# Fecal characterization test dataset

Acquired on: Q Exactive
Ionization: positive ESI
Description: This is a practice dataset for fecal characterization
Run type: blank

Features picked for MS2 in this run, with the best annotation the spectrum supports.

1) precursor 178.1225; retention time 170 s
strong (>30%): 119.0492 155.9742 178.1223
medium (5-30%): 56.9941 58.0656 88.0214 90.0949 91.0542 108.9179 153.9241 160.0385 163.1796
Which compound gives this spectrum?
Ion formula C11H16NO+; adduct and structure open.
Chance of each structure for C11H16NO [M]+: trimethyl(phenacyl)azanium, C[N+](C)(C)CC(=O)c1ccccc1 0.23; (3-formylphenyl)methyl-trimethylazanium, C[N+](C)(C)Cc1cccc(C=O)c1 0.18; (2-formylphenyl)methyl-trimethylazanium, C[N+](C)(C)Cc1ccccc1C=O 0.17; (4-formylphenyl)methyl-trimethylazanium, C[N+](C)(C)Cc1ccc(C=O)cc1 0.04; none of these 0.38
Peaks: 58.0656 = C3H8N+; 91.0542 = C7H7+ (C4H9NO lost); 119.0492 = C8H7O+ (C3H9N lost); 178.1223 = C11H16NO+ precursor

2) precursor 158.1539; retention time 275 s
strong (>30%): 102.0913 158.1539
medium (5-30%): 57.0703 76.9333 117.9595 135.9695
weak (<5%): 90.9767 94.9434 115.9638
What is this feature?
Ion C9H20NO+, likely [M+H]+ of C9H19NO; structure open.
Peaks: 57.0703 = C4H9+; 102.0913 = C5H12NO+ (C4H8 lost); 158.1539 = C9H20NO+ precursor

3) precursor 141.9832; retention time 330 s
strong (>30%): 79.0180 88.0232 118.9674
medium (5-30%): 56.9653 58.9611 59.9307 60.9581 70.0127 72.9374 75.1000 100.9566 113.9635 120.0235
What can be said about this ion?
Not annotated.

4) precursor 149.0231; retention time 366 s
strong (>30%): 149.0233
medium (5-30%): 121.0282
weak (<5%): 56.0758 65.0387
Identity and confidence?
Ion formula C8H5O3+; adduct and structure open.
Peaks: 65.0387 = C5H5+ (C3O3 lost); 121.0282 = C7H5O2+ (CO lost); 149.0233 = C8H5O3+ precursor

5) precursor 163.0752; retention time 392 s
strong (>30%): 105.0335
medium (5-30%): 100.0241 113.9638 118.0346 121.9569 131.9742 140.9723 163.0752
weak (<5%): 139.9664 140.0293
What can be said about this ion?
Ion formula C10H11O2+; adduct and structure open.
Chance of each structure: Benzoylacetone, CC(=O)CC(=O)c1ccccc1 as [M+H]+ 0.30; Allyl benzoate, C=CCOC(=O)c1ccccc1 as [M+H]+ 0.07; 3-hydroxypropyl benzoate, O=C(OCCCO)c1ccccc1 as [M+H-H2O]+ 0.05; 2-hydroxypropyl benzoate, CC(O)COC(=O)c1ccccc1 as [M+H-H2O]+ 0.04; none of these 0.54
Peaks: 105.0335 = C7H5O+ (C3H6O lost); 163.0752 = C10H11O2+ precursor

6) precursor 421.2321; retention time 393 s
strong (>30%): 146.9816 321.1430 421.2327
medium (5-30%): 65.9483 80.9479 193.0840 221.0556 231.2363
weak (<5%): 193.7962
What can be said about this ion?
Ion C18H39NaO7P+, likely [M+Na]+ of C18H39O7P; structure open.
Chance of each structure for C18H39O7P [M+Na]+: Tri(butoxyethyl)phosphate, CCCCOCCOP(=O)(OCCOCCCC)OCCOCCCC 0.17; none of these 0.83
Peaks: 146.9816 = C2H5NaO4P+; 221.0556 = C6H15NaO5P+; 321.1430 = C12H27NaO6P+; 421.2327 = C18H39NaO7P+ precursor

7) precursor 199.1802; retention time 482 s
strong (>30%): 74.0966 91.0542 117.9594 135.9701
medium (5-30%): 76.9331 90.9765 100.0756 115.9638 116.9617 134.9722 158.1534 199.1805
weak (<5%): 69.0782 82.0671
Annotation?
Ion C11H23N2O+, likely [M+H]+ of C11H22N2O; structure open.
Chance of each structure for C11H22N2O [M+H]+: 3-cyclohexyl-1,1-diethylurea, CCN(CC)C(=O)NC1CCCCC1 0.38; none of these 0.62
Peaks: 74.0966 = C4H12N+; 91.0542 = C7H7+; 100.0756 = C5H10NO+ (C6H13N lost); 158.1534 = C9H20NO+ (C2H3N lost); 199.1805 = C11H23N2O+ precursor

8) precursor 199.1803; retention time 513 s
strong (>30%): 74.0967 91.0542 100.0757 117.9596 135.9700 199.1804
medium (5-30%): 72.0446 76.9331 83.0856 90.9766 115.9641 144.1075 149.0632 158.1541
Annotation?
Ion C11H23N2O+, likely [M+H]+ of C11H22N2O; structure open.
Chance of each structure for C11H22N2O [M+H]+: 3-cyclohexyl-1,1-diethylurea, CCN(CC)C(=O)NC1CCCCC1 0.38; none of these 0.62
Peaks: 72.0446 = C3H6NO+; 74.0967 = C4H12N+; 83.0856 = C6H11+; 91.0542 = C7H7+; 100.0757 = C5H10NO+ (C6H13N lost); 158.1541 = C9H20NO+ (C2H3N lost); 199.1804 = C11H23N2O+ precursor

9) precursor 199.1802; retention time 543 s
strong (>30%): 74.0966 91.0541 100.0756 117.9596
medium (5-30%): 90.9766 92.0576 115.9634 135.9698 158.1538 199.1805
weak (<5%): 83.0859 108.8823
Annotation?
Ion C11H23N2O+, likely [M+H]+ of C11H22N2O; structure open.
Chance of each structure for C11H22N2O [M+H]+: 3-cyclohexyl-1,1-diethylurea, CCN(CC)C(=O)NC1CCCCC1 0.38; none of these 0.62
Peaks: 74.0966 = C4H12N+; 83.0859 = C6H11+; 91.0541 = C7H7+; 100.0756 = C5H10NO+ (C6H13N lost); 158.1538 = C9H20NO+ (C2H3N lost); 199.1805 = C11H23N2O+ precursor

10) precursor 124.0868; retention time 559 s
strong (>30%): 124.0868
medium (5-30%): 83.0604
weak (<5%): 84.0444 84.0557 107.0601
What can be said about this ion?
Ion formula C6H10N3+; adduct and structure open.
Peaks: 83.0604 = C4H7N2+ (C2H3N lost); 84.0557 = C3H6N3+ (C3H4 lost); 107.0601 = C6H7N2+ (NH3 lost); 124.0868 = C6H10N3+ precursor

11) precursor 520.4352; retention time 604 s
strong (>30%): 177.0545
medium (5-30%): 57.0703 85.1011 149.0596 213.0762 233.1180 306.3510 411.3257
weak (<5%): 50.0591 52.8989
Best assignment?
Ion C32H58NO4+, likely [M+NH4]+ of C32H54O4; structure open.
Peaks: 57.0703 = C4H9+; 85.1011 = C6H13+; 149.0596 = C9H9O2+; 177.0545 = C10H9O3+; 233.1180 = C14H17O3+

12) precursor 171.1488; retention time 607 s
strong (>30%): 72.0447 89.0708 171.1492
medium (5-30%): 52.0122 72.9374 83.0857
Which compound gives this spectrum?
Ion C9H19N2O+, likely [M+H]+ of C9H18N2O; structure open.
Chance of each structure for C9H18N2O [M+H]+: 3-Cyclohexyl-1,1-dimethylurea, CN(C)C(=O)NC1CCCCC1 0.42; none of these 0.58
Peaks: 72.0447 = C3H6NO+ (C6H13N lost); 83.0857 = C6H11+ (C3H8N2O lost); 89.0708 = C3H9N2O+ (C6H10 lost); 171.1492 = C9H19N2O+ precursor
